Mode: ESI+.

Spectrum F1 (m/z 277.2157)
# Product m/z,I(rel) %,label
67.055,25,C5H7+
69.071,22,C5H9+
79.055,52,C6H7+ (C12H22O2 lost)
81.070,43,C6H9+ (C12H20O2 lost)
91.055,28,C7H7+ (C11H22O2 lost)
93.070,91,C7H9+ (C11H20O2 lost)
95.086,24,C7H11+ (C11H18O2 lost)
105.070,37,C8H9+ (C10H20O2 lost)
107.086,43,C8H11+ (C10H18O2 lost)
119.086,27,C9H11+ (C9H18O2 lost)
121.101,30,C9H13+ (C9H16O2 lost)
133.101,26,C10H13+ (C8H16O2 lost)
147.116,22,C11H15+ (C7H14O2 lost)
277.215,100,C18H29O2+ precursor
Best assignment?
The ion is C18H29O2+. (p = 1.00). Retention time: 3.6 min.

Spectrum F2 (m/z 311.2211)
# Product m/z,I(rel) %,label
67.055,46,C5H7+
79.055,32,C6H7+
81.070,73,C6H9+
91.055,25,C7H7+
93.070,41,C7H9+
95.049,35,C6H7O+
95.086,50,C7H11+
107.086,24,C8H11+
119.085,25,C9H11+ (C9H20O4 lost)
121.101,25,C9H13+ (C9H18O4 lost)
133.101,27,C10H13+ (C8H18O4 lost)
275.200,87,C18H27O2+ (2 H2O lost)
293.210,100,C18H29O3+ (H2O lost)
311.220,29,C18H31O4+ precursor
Identity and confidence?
The ion is C18H31O4+. (p = 1.00). Retention time: 3.6 min.

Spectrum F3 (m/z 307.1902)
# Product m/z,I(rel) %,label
57.034,58,C3H5O+
67.055,22,C5H7+
81.070,23,C6H9+
83.050,52,C5H7O+
91.055,23,C7H7+
93.070,28,C7H9+
107.049,46,C7H7O+
109.065,23,C7H9O+ (C11H18O3 lost)
111.044,48,
233.153,33,C15H21O2+ (C3H6O2 lost)
261.184,25,C17H25O2+ (CH2O2 lost)
271.169,28,C18H23O2+ (2 H2O lost)
289.179,100,C18H25O3+ (H2O lost)
307.189,23,C18H27O4+ precursor
Identity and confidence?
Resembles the [M+H-H2O]+ spectrum of alprostadil (CCCCCC(O)C=CC1C(O)CC(=O)C1CCCCCCC(=O)O, m/z 337.2373); the precursor differs by -C2H6. That gives C18H27O4+. The link is tentative. Retention time: 3.8 min.

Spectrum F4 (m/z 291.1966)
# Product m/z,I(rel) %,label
67.055,24,C5H7+
79.055,26,C6H7+
81.071,32,C6H9+
91.055,19,C7H7+
93.071,24,C7H9+ (C11H18O3 lost)
105.071,19,C8H9+ (C10H18O3 lost)
107.086,19,C8H11+ (C10H16O3 lost)
109.066,39,C7H9O+ (C11H18O2 lost)
119.087,24,C9H11+ (C9H16O3 lost)
135.081,47,C9H11O+ (C9H16O2 lost)
145.102,19,C11H13+ (C7H14O3 lost)
147.081,20,C10H11O+ (C8H16O2 lost)
273.186,72,C18H25O2+ (H2O lost)
291.197,100,C18H27O3+ precursor
What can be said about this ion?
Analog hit: FA 18:2;O3 | [M+H-2H2O]+ | delta -2.0157 | -H2. Ion formula C18H27O3+. The formula is firmer than the structure. Retention time: 3.9 min.

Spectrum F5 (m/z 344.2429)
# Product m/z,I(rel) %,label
67.055,25,C5H7+
69.034,14,C4H5O+
69.071,24,C5H9+
79.055,20,C6H7+
81.034,11,C5H5O+
81.071,35,C6H9+
91.055,14,C7H7+
93.070,24,C7H9+
95.086,14,C7H11+
97.065,100,C6H9O+
107.086,11,C8H11+
133.101,11,C10H13+
149.132,14,C11H17+ (C7H17NO5 lost)
195.138,23,C12H19O2+ (C6H15NO3 lost)
Which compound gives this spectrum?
C18H34NO5+; most likely C18H30O5 as [M+NH4]+. No structure assigned. (p = 0.92). Retention time: 3.7 min.

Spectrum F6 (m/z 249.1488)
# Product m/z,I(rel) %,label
81.071,6,C6H9+ (C9H12O3 lost)
95.086,7,C7H11+ (C8H10O3 lost)
113.023,10,C5H5O3+ (C10H16 lost)
121.101,18,C9H13+ (C6H8O3 lost)
137.133,5,C10H17+ (C5H4O3 lost)
161.059,5,C10H9O2+ (C5H12O lost)
175.075,11,C11H11O2+ (C4H10O lost)
179.070,48,C10H11O3+ (C5H10 lost)
189.128,5,C13H17O+ (C2H4O2 lost)
193.086,7,C11H13O3+ (C4H8 lost)
203.143,6,C14H19O+ (CH2O2 lost)
213.127,8,C15H17O+ (2 H2O lost)
231.138,100,C15H19O2+ (H2O lost)
249.148,90,C15H21O3+ precursor
Identity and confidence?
C15H21O3+; most likely C15H20O3 as [M+H]+. No structure assigned. (p = 0.77). Retention time: 3.8 min.

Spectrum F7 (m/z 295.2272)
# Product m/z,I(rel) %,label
67.055,57,C5H7+
69.071,23,C5H9+
79.055,32,C6H7+
81.071,53,C6H9+
83.086,23,C6H11+
93.071,38,C7H9+
95.086,36,C7H11+
97.102,28,C7H13+ (C11H18O3 lost)
107.086,33,C8H11+ (C10H20O3 lost)
109.102,27,C8H13+ (C10H18O3 lost)
121.102,23,C9H13+ (C9H18O3 lost)
125.096,26,C8H13O+ (C10H18O2 lost)
277.217,100,C18H29O2+ (H2O lost)
295.227,47,C18H31O3+ precursor
Identity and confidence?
The ion is C18H31O3+. (p = 1.00). Retention time: 3.9 min.

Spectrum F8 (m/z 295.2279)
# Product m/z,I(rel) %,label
67.055,53,C5H7+
69.071,26,C5H9+
71.086,48,C5H11+
79.055,29,C6H7+
81.071,58,C6H9+
83.086,28,C6H11+
93.070,56,C7H9+
95.086,48,C7H11+
99.081,39,C6H11O+ (C12H20O2 lost)
107.086,36,C8H11+ (C10H20O3 lost)
109.102,26,C8H13+ (C10H18O3 lost)
151.112,28,C10H15O+ (C8H16O2 lost)
277.216,100,C18H29O2+ (H2O lost)
295.227,52,C18H31O3+ precursor
What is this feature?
The ion is C18H31O3+. (p = 1.00). Retention time: 3.9 min.

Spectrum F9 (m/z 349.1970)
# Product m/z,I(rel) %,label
95.086,2,
107.010,3,C4H4NaO2+
137.057,9,C6H10NaO2+
151.073,2,C7H12NaO2+ (C11H18O3 lost)
206.126,6,
207.098,16,C10H16NaO3+ (C8H14O2 lost)
210.096,1,
220.106,2,
235.129,44,C12H20NaO3+ (C6H10O2 lost)
236.137,10,
253.137,2,
261.110,2,C13H18NaO4+ (C5H12O lost)
331.187,3,C18H28NaO4+ (H2O lost)
349.197,100,C18H30NaO5+ precursor
Which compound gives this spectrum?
C18H30NaO5+; most likely C18H30O5 as [M+Na]+. No structure assigned. (p = 0.95). Retention time: 3.7 min.

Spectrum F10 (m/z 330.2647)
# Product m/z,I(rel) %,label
67.055,78,C5H7+
69.071,42,C5H9+
79.055,58,C6H7+
81.071,94,C6H9+
83.086,37,C6H11+
93.071,73,C7H9+
95.086,59,C7H11+
107.086,47,C8H11+
109.102,39,C8H13+
133.102,36,C10H13+ (C8H23NO4 lost)
139.112,68,C9H15O+ (C9H21NO3 lost)
195.138,79,
277.217,100,C18H29O2+ (2 H2O + NH3 lost)
295.228,85,C18H31O3+ (H2O + NH3 lost)
What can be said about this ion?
C18H36NO4+; most likely C18H32O4 as [M+NH4]+. No structure assigned. (p = 0.92). Retention time: 3.9 min.

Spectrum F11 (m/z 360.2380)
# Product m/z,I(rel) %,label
55.055,56,C4H7+
57.035,49,C3H5O+
67.055,52,C5H7+
69.071,87,C5H9+
75.045,49,C3H7O2+
79.055,61,C6H7+
81.035,43,C5H5O+
81.071,100,C6H9+
85.029,47,C4H5O2+
91.055,46,C7H7+
95.086,31,C7H11+
105.071,33,C8H9+
119.086,32,C9H11+
147.117,47,C11H15+
Identity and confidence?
C18H34NO6+; most likely C18H30O6 as [M+NH4]+. No structure assigned. (p = 0.94). Retention time: 3.9 min.

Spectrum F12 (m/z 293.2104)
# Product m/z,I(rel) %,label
55.055,33,C4H7+
67.055,46,C5H7+
79.055,33,C6H7+
81.070,49,C6H9+
83.086,37,C6H11+
93.070,36,C7H9+
95.049,47,C6H7O+ (C12H22O2 lost)
95.086,63,C7H11+ (C11H18O3 lost)
107.086,41,C8H11+ (C10H18O3 lost)
111.081,67,C7H11O+ (C11H18O2 lost)
119.086,35,C9H11+ (C9H18O3 lost)
137.096,48,C9H13O+ (C9H16O2 lost)
275.200,100,C18H27O2+ (H2O lost)
293.210,90,C18H29O3+ precursor
Which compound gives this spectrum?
The ion is C18H29O3+. Class: Fatty Acyls. (p = 0.99). Retention time: 3.6 min.

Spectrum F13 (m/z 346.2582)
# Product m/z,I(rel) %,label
55.055,34,C4H7+
57.034,87,C3H5O+
67.055,79,C5H7+
69.071,44,C5H9+
79.055,43,C6H7+
81.070,48,C6H9+
91.055,46,C7H7+
93.070,73,C7H9+
95.086,100,C7H11+
109.101,39,C8H13+
119.086,39,C9H11+
121.101,67,C9H13+
155.106,42,C9H15O2+ (C9H21NO3 lost)
167.106,36,C10H15O2+ (C8H21NO3 lost)
What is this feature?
C18H36NO5+; most likely C18H32O5 as [M+NH4]+. No structure assigned. (p = 0.94). Retention time: 3.6 min.

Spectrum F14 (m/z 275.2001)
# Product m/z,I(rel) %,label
67.055,11,C5H7+
81.070,12,C6H9+ (C12H18O2 lost)
91.055,20,C7H7+ (C11H20O2 lost)
93.070,15,C7H9+ (C11H18O2 lost)
105.070,26,C8H9+ (C10H18O2 lost)
119.086,18,C9H11+ (C9H16O2 lost)
131.085,10,C10H11+ (C8H16O2 lost)
133.101,20,C10H13+ (C8H14O2 lost)
145.101,15,C11H13+ (C7H14O2 lost)
147.117,16,C11H15+ (C7H12O2 lost)
159.117,12,C12H15+ (C6H12O2 lost)
173.132,11,C13H17+ (C5H10O2 lost)
257.190,12,C18H25O+ (H2O lost)
275.200,100,C18H27O2+ precursor
What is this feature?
The ion is C18H27O2+. Class: Fatty Acyls. (p = 1.00). Retention time: 3.6 min.

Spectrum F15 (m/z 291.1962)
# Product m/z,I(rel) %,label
69.071,24,C5H9+
79.055,19,C6H7+
81.071,26,C6H9+
93.071,28,C7H9+ (C11H18O3 lost)
95.086,23,C7H11+ (C11H16O3 lost)
105.071,23,C8H9+ (C10H18O3 lost)
107.050,20,C7H7O+ (C11H20O2 lost)
119.086,25,C9H11+ (C9H16O3 lost)
131.086,22,C10H11+ (C8H16O3 lost)
135.081,22,C9H11O+ (C9H16O2 lost)
145.101,20,C11H13+ (C7H14O3 lost)
161.097,20,C11H13O+ (C7H14O2 lost)
273.185,51,C18H25O2+ (H2O lost)
291.196,100,C18H27O3+ precursor
What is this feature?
The ion is C18H27O3+. (p = 1.00). Retention time: 3.9 min.

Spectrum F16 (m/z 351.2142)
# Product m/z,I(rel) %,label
56.922,4,
60.029,4,
64.914,5,
81.070,5,C6H9+
152.136,5,
207.099,96,C10H16NaO3+ (C8H16O2 lost)
222.121,10,
231.737,5,
245.895,5,
305.169,5,
333.207,6,C18H30NaO4+ (H2O lost)
351.214,100,C18H32NaO5+ precursor
Which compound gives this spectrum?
C18H32NaO5+; most likely C18H32O5 as [M+Na]+. No structure assigned. (p = 0.92). Retention time: 3.7 min.

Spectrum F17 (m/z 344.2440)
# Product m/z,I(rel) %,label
55.055,11,C4H7+
67.055,13,C5H7+
69.034,14,C4H5O+
69.071,16,C5H9+
79.055,22,C6H7+
81.034,22,C5H5O+
81.071,100,C6H9+
91.055,12,C7H7+
93.071,16,C7H9+
95.050,12,C6H7O+
95.086,11,C7H11+
125.097,10,C8H13O+
193.123,23,
211.133,12,C12H19O3+ (C6H15NO2 lost)
Identity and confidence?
C18H34NO5+; most likely C18H30O5 as [M+NH4]+. No structure assigned. (p = 0.92). Retention time: 3.9 min.

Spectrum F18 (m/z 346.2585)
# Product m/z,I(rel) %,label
55.055,18,C4H7+
67.055,13,C5H7+
79.055,8,C6H7+
81.070,12,C6H9+
83.086,24,C6H11+
93.070,7,C7H9+
97.102,67,C7H13+
107.086,20,C8H11+
109.101,8,C8H13+
125.096,81,C8H13O+
171.101,17,C9H15O3+ (C9H21NO2 lost)
189.112,100,C9H17O4+ (C9H19NO lost)
277.216,44,
295.226,47,
Best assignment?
The ion is C18H36NO5+. (p = 0.91). Retention time: 3.8 min.

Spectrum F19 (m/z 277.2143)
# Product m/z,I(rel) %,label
67.055,27,C5H7+
69.070,22,C5H9+
79.054,61,C6H7+ (C12H22O2 lost)
81.070,42,C6H9+ (C12H20O2 lost)
91.054,32,C7H7+ (C11H22O2 lost)
93.070,100,C7H9+ (C11H20O2 lost)
95.085,24,C7H11+ (C11H18O2 lost)
105.070,34,C8H9+ (C10H20O2 lost)
107.085,44,C8H11+ (C10H18O2 lost)
119.085,22,C9H11+ (C9H18O2 lost)
121.101,29,C9H13+ (C9H16O2 lost)
133.100,22,C10H13+ (C8H16O2 lost)
135.116,22,C10H15+ (C8H14O2 lost)
277.214,81,C18H29O2+ precursor
What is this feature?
The ion is C18H29O2+. (p = 1.00). Retention time: 3.7 min.

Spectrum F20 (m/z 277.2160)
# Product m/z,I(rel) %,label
67.055,32,C5H7+
69.071,26,C5H9+
79.055,47,C6H7+ (C12H22O2 lost)
81.071,39,C6H9+ (C12H20O2 lost)
91.055,30,C7H7+ (C11H22O2 lost)
93.071,100,C7H9+ (C11H20O2 lost)
95.086,30,C7H11+ (C11H18O2 lost)
105.070,30,C8H9+ (C10H20O2 lost)
107.086,50,C8H11+ (C10H18O2 lost)
119.086,30,C9H11+ (C9H18O2 lost)
121.102,31,C9H13+ (C9H16O2 lost)
133.101,30,C10H13+ (C8H16O2 lost)
147.117,29,C11H15+ (C7H14O2 lost)
277.216,96,C18H29O2+ precursor
Identity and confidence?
The ion is C18H29O2+. (p = 1.00). Retention time: 3.7 min.

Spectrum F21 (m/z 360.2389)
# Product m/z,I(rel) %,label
55.055,41,C4H7+
57.035,47,C3H5O+
67.055,55,C5H7+
69.071,93,C5H9+
75.045,39,C3H7O2+
79.055,72,C6H7+
81.034,51,C5H5O+
81.071,100,C6H9+
85.029,36,C4H5O2+
91.055,50,C7H7+
93.071,48,C7H9+
95.086,33,C7H11+
105.070,29,C8H9+
147.117,30,C11H15+
Identity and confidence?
C18H34NO6+; most likely C18H30O6 as [M+NH4]+. No structure assigned. (p = 0.95). Retention time: 4.0 min.

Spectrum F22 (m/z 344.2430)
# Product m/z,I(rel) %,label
59.050,20,C3H7O+
67.055,41,C5H7+
69.034,44,C4H5O+
69.071,34,C5H9+
79.055,29,C6H7+
81.034,31,C5H5O+
81.071,100,C6H9+
93.071,22,C7H9+
95.086,26,C7H11+
97.065,72,C6H9O+
105.070,17,C8H9+
109.102,20,C8H13+
119.086,18,C9H11+
147.117,25,C11H15+ (C7H19NO5 lost)
Best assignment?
C18H34NO5+; most likely C18H30O5 as [M+NH4]+. No structure assigned. (p = 0.93). Retention time: 3.8 min.

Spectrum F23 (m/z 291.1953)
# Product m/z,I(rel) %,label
67.055,13,C5H7+
81.071,16,C6H9+
91.055,11,C7H7+
93.070,18,C7H9+ (C11H18O3 lost)
95.086,12,C7H11+ (C11H16O3 lost)
105.070,13,C8H9+ (C10H18O3 lost)
107.049,21,C7H7O+ (C11H20O2 lost)
107.086,10,C8H11+ (C10H16O3 lost)
119.086,16,C9H11+ (C9H16O3 lost)
131.086,12,C10H11+ (C8H16O3 lost)
147.080,11,C10H11O+ (C8H16O2 lost)
245.190,14,C17H25O+ (CH2O2 lost)
273.185,95,C18H25O2+ (H2O lost)
291.195,100,C18H27O3+ precursor
Which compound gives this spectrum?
The ion is C18H27O3+. (p = 1.00). Retention time: 3.8 min.

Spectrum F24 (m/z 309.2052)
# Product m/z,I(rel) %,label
57.034,15,C3H5O+
67.055,15,C5H7+
81.071,10,C6H9+
85.065,21,C5H9O+
93.070,12,C7H9+
95.050,27,C6H7O+
109.065,19,C7H9O+
113.060,100,C6H9O2+ (C12H20O2 lost)
135.080,19,C9H11O+ (C9H18O3 lost)
193.122,14,C12H17O2+ (C6H12O2 lost)
245.048,8,
273.185,16,C18H25O2+ (2 H2O lost)
291.195,86,C18H27O3+ (H2O lost)
309.206,13,C18H29O4+ precursor
Identity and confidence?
The ion is C18H29O4+. (p = 0.97). Retention time: 3.6 min.

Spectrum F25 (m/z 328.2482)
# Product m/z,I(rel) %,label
67.055,81,C5H7+
69.071,57,C5H9+
79.055,47,C6H7+
81.071,100,C6H9+
91.055,36,C7H7+
93.070,53,C7H9+
95.086,64,C7H11+
105.070,42,C8H9+
107.086,45,C8H11+
109.101,35,C8H13+
119.086,39,C9H11+
133.101,40,C10H13+ (C8H21NO4 lost)
275.201,79,C18H27O2+ (2 H2O + NH3 lost)
293.211,38,C18H29O3+ (H2O + NH3 lost)
What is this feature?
C18H34NO4+; most likely C18H30O4 as [M+NH4]+. No structure assigned. (p = 0.89). Retention time: 3.6 min.

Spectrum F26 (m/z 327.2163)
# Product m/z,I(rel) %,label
67.055,19,C5H7+
71.086,22,C5H11+
81.071,22,C6H9+
83.050,40,C5H7O+
95.086,26,C7H11+
97.029,100,C5H5O2+
111.081,15,C7H11O+
119.086,15,C9H11+
139.112,30,C9H15O+ (C9H16O4 lost)
147.117,17,C11H15+ (C7H16O5 lost)
165.127,28,C11H17O+ (C7H14O4 lost)
193.122,39,C12H17O2+ (C6H14O3 lost)
211.133,47,C12H19O3+ (C6H12O2 lost)
293.211,16,
Identity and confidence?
The ion is C18H31O5+. (p = 0.92). Retention time: 3.8 min.

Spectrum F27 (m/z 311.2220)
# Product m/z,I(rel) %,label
57.071,21,C4H9+
67.055,25,C5H7+
69.071,16,C5H9+
81.034,17,C5H5O+
81.071,34,C6H9+
93.070,22,C7H9+
95.086,42,C7H11+
109.101,16,C8H13+
111.081,20,C7H11O+
119.086,15,C9H11+ (C9H20O4 lost)
137.096,29,C9H13O+ (C9H18O3 lost)
155.106,18,C9H15O2+ (C9H16O2 lost)
275.201,39,C18H27O2+ (2 H2O lost)
293.211,100,C18H29O3+ (H2O lost)
Best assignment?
The ion is C18H31O4+. (p = 1.00). Retention time: 3.9 min.

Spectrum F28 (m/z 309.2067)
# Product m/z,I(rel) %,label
67.055,19,C5H7+
71.087,26,C5H11+
81.071,24,C6H9+
93.071,21,C7H9+
95.050,18,C6H7O+
95.086,21,C7H11+
99.081,30,C6H11O+
111.081,20,C7H11O+ (C11H18O3 lost)
175.112,17,C12H15O+ (C6H14O3 lost)
193.123,88,C12H17O2+ (C6H12O2 lost)
245.191,23,
273.185,25,
291.196,100,C18H27O3+ (H2O lost)
309.206,19,C18H29O4+ precursor
What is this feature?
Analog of FA 18:3;O; mass difference +13.9793, +O -H2. Likely C18H28O4, observed as [M+H]+. The scaffold is a hypothesis. Retention time: 3.9 min.

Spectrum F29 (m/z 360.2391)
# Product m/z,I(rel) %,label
57.034,30,C3H5O+
67.055,52,C5H7+
79.055,41,C6H7+
81.071,100,C6H9+
85.029,42,C4H5O2+
91.055,55,C7H7+
93.071,47,C7H9+
95.086,32,C7H11+
97.066,31,C6H9O+
105.071,48,C8H9+
119.086,38,C9H11+
121.102,28,C9H13+
123.117,25,C9H15+
147.117,62,C11H15+
Best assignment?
C18H34NO6+; most likely C18H30O6 as [M+NH4]+. No structure assigned. (p = 0.95). Retention time: 3.9 min.

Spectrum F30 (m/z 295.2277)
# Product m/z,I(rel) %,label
67.055,49,C5H7+
69.071,27,C5H9+
71.087,32,C5H11+
79.055,40,C6H7+
81.071,62,C6H9+
83.086,38,C6H11+
93.071,54,C7H9+
95.086,49,C7H11+
99.081,30,C6H11O+ (C12H20O2 lost)
107.086,35,C8H11+ (C10H20O3 lost)
111.081,32,C7H11O+ (C11H20O2 lost)
151.112,30,C10H15O+ (C8H16O2 lost)
277.217,100,C18H29O2+ (H2O lost)
295.227,72,C18H31O3+ precursor
Identity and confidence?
The ion is C18H31O3+. (p = 1.00). Retention time: 3.9 min.

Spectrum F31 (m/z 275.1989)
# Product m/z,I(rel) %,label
67.055,8,C5H7+
81.070,12,C6H9+ (C12H18O2 lost)
91.054,17,C7H7+ (C11H20O2 lost)
93.070,9,C7H9+ (C11H18O2 lost)
95.086,8,C7H11+ (C11H16O2 lost)
105.070,28,C8H9+ (C10H18O2 lost)
119.085,22,C9H11+ (C9H16O2 lost)
131.085,12,C10H11+ (C8H16O2 lost)
133.100,21,C10H13+ (C8H14O2 lost)
145.100,13,C11H13+ (C7H14O2 lost)
147.116,16,C11H15+ (C7H12O2 lost)
159.116,11,C12H15+ (C6H12O2 lost)
257.188,18,C18H25O+ (H2O lost)
275.199,100,C18H27O2+ precursor
What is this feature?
The ion is C18H27O2+. Class: Fatty Acyls. (p = 1.00). Retention time: 3.7 min.

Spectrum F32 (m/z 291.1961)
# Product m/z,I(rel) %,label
69.071,15,C5H9+
79.055,16,C6H7+
81.071,28,C6H9+
105.070,17,C8H9+ (C10H18O3 lost)
107.050,27,C7H7O+ (C11H20O2 lost)
109.066,17,C7H9O+ (C11H18O2 lost)
119.086,21,C9H11+ (C9H16O3 lost)
121.065,17,C8H9O+ (C10H18O2 lost)
131.086,16,C10H11+ (C8H16O3 lost)
135.081,24,C9H11O+ (C9H16O2 lost)
149.097,33,C10H13O+ (C8H14O2 lost)
191.143,17,
273.185,44,C18H25O2+ (H2O lost)
291.196,100,C18H27O3+ precursor
What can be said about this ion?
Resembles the [M+H-H2O]+ spectrum of FA 18:3;O2 (m/z 293.2111); the precursor differs by -H2. Ion formula C18H27O3+. Treat the relationship as a lead only. Retention time: 4.0 min.

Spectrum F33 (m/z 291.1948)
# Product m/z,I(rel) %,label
67.055,19,C5H7+
79.055,25,C6H7+
81.071,27,C6H9+
93.070,33,C7H9+ (C11H18O3 lost)
95.086,16,C7H11+ (C11H16O3 lost)
105.070,22,C8H9+ (C10H18O3 lost)
107.086,20,C8H11+ (C10H16O3 lost)
109.065,35,C7H9O+ (C11H18O2 lost)
119.086,19,C9H11+ (C9H16O3 lost)
131.086,24,C10H11+ (C8H16O3 lost)
135.080,33,C9H11O+ (C9H16O2 lost)
145.101,22,C11H13+ (C7H14O3 lost)
273.185,49,C18H25O2+ (H2O lost)
291.195,100,C18H27O3+ precursor
Annotation?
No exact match. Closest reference: FA 18:3;O2 ([M+H-H2O]+ 293.2111), shifted by -2.0157 (-H2). Ion formula C18H27O3+. The formula is firmer than the structure. Retention time: 3.6 min.

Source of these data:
Organism or sample type: Ficus exasperata
Mass spectrometer: Q Exactive
Preparation in this study: Leaves extracted with 100% ethyl acetate, C18 solid phase extraction, reverse phase C18 LC-MS on Q Exactive, positive electrospray ionization.
Method: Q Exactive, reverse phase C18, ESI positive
Material: leaves
Extract: ethyl acetate (100%)
Dataset: sdiv ecometabolomics toydataset
Keywords: ecometabolomics
Repository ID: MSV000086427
